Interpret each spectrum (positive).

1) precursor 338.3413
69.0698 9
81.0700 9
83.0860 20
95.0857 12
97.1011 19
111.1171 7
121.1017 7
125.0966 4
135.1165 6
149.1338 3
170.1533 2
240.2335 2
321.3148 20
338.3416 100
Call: Level 3: C22H43NO | [M+H]+ | FA 22:1 amide or isomer. The chain is known only by its carbons and double bonds. Compound class: fatty acid amide. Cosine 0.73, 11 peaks. Observed at 21.1 min.
Peak formulas, by exact mass: 69.0698 C5H9+ | 81.0700 C6H9+ | 83.0860 C6H11+ | 95.0857 C7H11+ | 97.1011 C7H13+ | 111.1171 C8H15+ | 125.0966 C8H13O+ | 135.1165 C10H15+ | 321.3148 C22H41O+ loss of NH3 | 338.3416 C22H44NO+ (precursor)

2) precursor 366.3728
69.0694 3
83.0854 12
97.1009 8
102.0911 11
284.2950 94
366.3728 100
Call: The ion is C24H48NO+. (p = 0.99). Observed at 20.5 min.
Peak formulas, by exact mass: 83.0854 C6H11+ | 97.1009 C7H13+ | 102.0911 C5H12NO+ | 284.2950 C18H38NO+ loss of C6H10 | 366.3728 C24H48NO+ (precursor)
Ranked candidates for C24H47NO [M+H]+: 0.07 N-cyclohexyloctadecanamide, CCCCCCCCCCCCCCCCCC(=O)NC1CCCCC1 | 0.04 N-hex-1-enyloctadecanamide, CCCCC=CNC(=O)CCCCCCCCCCCCCCCCC | 0.89 not listed

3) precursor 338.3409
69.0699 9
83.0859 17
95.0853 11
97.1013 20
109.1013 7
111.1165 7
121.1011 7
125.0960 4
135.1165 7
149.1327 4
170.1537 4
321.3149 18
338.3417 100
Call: C22H43NO, [M+H]+: FA 22:1 amide or an isomer (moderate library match). Belongs to fatty acid amide. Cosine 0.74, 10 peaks. Observed at 20.6 min.
Peak formulas, by exact mass: 69.0699 C5H9+ | 83.0859 C6H11+ | 95.0853 C7H11+ | 97.1013 C7H13+ | 109.1013 C8H13+ | 111.1165 C8H15+ | 135.1165 C10H15+ | 149.1327 C11H17+ | 321.3149 C22H41O+ loss of NH3 | 338.3417 C22H44NO+ (precursor)

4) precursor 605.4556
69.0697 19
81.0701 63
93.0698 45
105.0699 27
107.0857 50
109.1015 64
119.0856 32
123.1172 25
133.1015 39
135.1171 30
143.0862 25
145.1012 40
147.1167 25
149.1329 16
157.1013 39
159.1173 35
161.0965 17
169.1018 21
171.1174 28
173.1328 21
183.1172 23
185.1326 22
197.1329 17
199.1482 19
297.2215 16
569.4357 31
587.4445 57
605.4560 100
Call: The ion is C40H61O4+. (p = 0.99). Observed at 20.4 min.
Peak formulas, by exact mass: 69.0697 C5H9+ | 81.0701 C6H9+ | 93.0698 C7H9+ | 105.0699 C8H9+ | 107.0857 C8H11+ | 109.1015 C8H13+ | 119.0856 C9H11+ | 123.1172 C9H15+ | 135.1171 C10H15+ | 149.1329 C11H17+ | 161.0965 C11H13O+ | 297.2215 C21H29O+ | 569.4357 C40H57O2+ loss of 2 H2O | 587.4445 C40H59O3+ loss of H2O | 605.4560 C40H61O4+ (precursor)

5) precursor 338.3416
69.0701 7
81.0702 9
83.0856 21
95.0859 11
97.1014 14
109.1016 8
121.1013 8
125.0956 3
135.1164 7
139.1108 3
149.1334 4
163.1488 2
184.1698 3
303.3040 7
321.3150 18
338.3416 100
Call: [M+H]+ of C22H43NO. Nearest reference: FA 22:1 amide; the fit is partial. Compound class: fatty acid amide. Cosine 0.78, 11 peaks. Observed at 20.9 min.
Peak formulas, by exact mass: 69.0701 C5H9+ | 81.0702 C6H9+ | 83.0856 C6H11+ | 95.0859 C7H11+ | 97.1014 C7H13+ | 109.1016 C8H13+ | 135.1164 C10H15+ | 149.1334 C11H17+ | 303.3040 C22H39+ loss of H2O + NH3 | 321.3150 C22H41O+ loss of NH3 | 338.3416 C22H44NO+ (precursor)

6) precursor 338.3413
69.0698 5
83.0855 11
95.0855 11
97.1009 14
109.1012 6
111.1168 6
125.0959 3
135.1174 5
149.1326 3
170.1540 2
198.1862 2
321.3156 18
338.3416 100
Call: C22H43NO, [M+H]+: FA 22:1 amide or an isomer (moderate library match). Compound class: fatty acid amide. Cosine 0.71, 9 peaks. Observed at 20.9 min.
Peak formulas, by exact mass: 69.0698 C5H9+ | 83.0855 C6H11+ | 95.0855 C7H11+ | 97.1009 C7H13+ | 109.1012 C8H13+ | 111.1168 C8H15+ | 135.1174 C10H15+ | 149.1326 C11H17+ | 321.3156 C22H41O+ loss of NH3 | 338.3416 C22H44NO+ (precursor)

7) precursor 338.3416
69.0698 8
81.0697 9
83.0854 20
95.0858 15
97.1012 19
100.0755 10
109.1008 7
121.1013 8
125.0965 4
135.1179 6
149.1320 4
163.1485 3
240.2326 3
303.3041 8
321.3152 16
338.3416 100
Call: [M+H]+ of C22H43NO. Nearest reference: FA 22:1 amide; the fit is partial. Double-bond position and branching are not determined. (fatty acid amide). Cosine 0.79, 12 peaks. Observed at 20.9 min.
Peak formulas, by exact mass: 69.0698 C5H9+ | 81.0697 C6H9+ | 83.0854 C6H11+ | 95.0858 C7H11+ | 97.1012 C7H13+ | 100.0755 C5H10NO+ | 109.1008 C8H13+ | 135.1179 C10H15+ | 149.1320 C11H17+ | 303.3041 C22H39+ loss of H2O + NH3 | 321.3152 C22H41O+ loss of NH3 | 338.3416 C22H44NO+ (precursor)

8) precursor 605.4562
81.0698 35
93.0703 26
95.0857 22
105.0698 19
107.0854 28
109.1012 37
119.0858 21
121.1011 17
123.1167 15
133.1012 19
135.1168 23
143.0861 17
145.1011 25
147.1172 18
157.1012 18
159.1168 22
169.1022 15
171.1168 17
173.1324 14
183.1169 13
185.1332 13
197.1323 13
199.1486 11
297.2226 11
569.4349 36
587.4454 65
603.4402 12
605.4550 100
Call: The ion is C40H61O4+. (p = 0.99). Observed at 20.4 min.
Peak formulas, by exact mass: 81.0698 C6H9+ | 93.0703 C7H9+ | 95.0857 C7H11+ | 105.0698 C8H9+ | 107.0854 C8H11+ | 109.1012 C8H13+ | 119.0858 C9H11+ | 123.1167 C9H15+ | 135.1168 C10H15+ | 297.2226 C21H29O+ | 569.4349 C40H57O2+ loss of 2 H2O | 587.4454 C40H59O3+ loss of H2O | 605.4550 C40H61O4+ (precursor)

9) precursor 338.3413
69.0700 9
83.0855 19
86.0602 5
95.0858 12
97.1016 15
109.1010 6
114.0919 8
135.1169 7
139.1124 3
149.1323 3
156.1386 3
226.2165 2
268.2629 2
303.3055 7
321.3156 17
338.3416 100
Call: C22H43NO, [M+H]+: FA 22:1 amide or an isomer (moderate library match). Belongs to fatty acid amide. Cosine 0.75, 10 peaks. Observed at 21.1 min.
Peak formulas, by exact mass: 69.0700 C5H9+ | 83.0855 C6H11+ | 95.0858 C7H11+ | 97.1016 C7H13+ | 109.1010 C8H13+ | 114.0919 C6H12NO+ | 135.1169 C10H15+ | 149.1323 C11H17+ | 303.3055 C22H39+ loss of H2O + NH3 | 321.3156 C22H41O+ loss of NH3 | 338.3416 C22H44NO+ (precursor)

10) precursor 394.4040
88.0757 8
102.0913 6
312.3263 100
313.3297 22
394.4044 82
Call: Ion C26H52NO+, likely [M+H]+ of C26H51NO; structure open. Likely class: Fatty Acyls. (p = 0.99). Observed at 20.8 min.
Peak formulas, by exact mass: 88.0757 C4H10NO+ | 102.0913 C5H12NO+ | 312.3263 C20H42NO+ loss of C6H10 | 394.4044 C26H52NO+ (precursor)
Ranked candidates for C26H51NO [M+H]+: 0.16 CCCCCCCCCCCCCCCCCCCC(=O)NC1CCCCC1 (in silico) | 0.84 not listed

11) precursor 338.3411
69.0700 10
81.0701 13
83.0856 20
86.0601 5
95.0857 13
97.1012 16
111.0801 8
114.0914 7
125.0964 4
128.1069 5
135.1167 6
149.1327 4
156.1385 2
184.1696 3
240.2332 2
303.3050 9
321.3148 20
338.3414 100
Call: [M+H]+ of C22H43NO. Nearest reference: FA 22:1 amide; the fit is partial. (fatty acid amide). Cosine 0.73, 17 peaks. Observed at 20.6 min.
Peak formulas, by exact mass: 69.0700 C5H9+ | 81.0701 C6H9+ | 83.0856 C6H11+ | 86.0601 C4H8NO+ | 95.0857 C7H11+ | 97.1012 C7H13+ | 111.0801 C7H11O+ | 114.0914 C6H12NO+ | 125.0964 C8H13O+ | 128.1069 C7H14NO+ | 135.1167 C10H15+ | 149.1327 C11H17+ | 156.1385 C9H18NO+ | 184.1696 C11H22NO+ | 240.2332 C15H30NO+ loss of C7H14 | 303.3050 C22H39+ loss of H2O + NH3 | 321.3148 C22H41O+ loss of NH3 | 338.3414 C22H44NO+ (precursor)

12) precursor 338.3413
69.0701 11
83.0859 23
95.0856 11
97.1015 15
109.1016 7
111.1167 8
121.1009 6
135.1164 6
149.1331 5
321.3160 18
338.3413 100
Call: Level 3: C22H43NO | [M+H]+ | FA 22:1 amide or isomer. Class: fatty acid amide. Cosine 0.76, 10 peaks. Observed at 20.7 min.
Peak formulas, by exact mass: 69.0701 C5H9+ | 83.0859 C6H11+ | 95.0856 C7H11+ | 97.1015 C7H13+ | 109.1016 C8H13+ | 111.1167 C8H15+ | 135.1164 C10H15+ | 149.1331 C11H17+ | 321.3160 C22H41O+ loss of NH3 | 338.3413 C22H44NO+ (precursor)

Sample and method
Acquired on: impact II
Preparation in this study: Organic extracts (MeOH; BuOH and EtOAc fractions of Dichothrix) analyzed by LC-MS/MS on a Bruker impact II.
Material: dictyol B
Run type: standard
Study: Sea Urchin Feeding studies
Keywords: cyanobacteria, algae, sea urchin, molassamide, dictyol B
MassIVE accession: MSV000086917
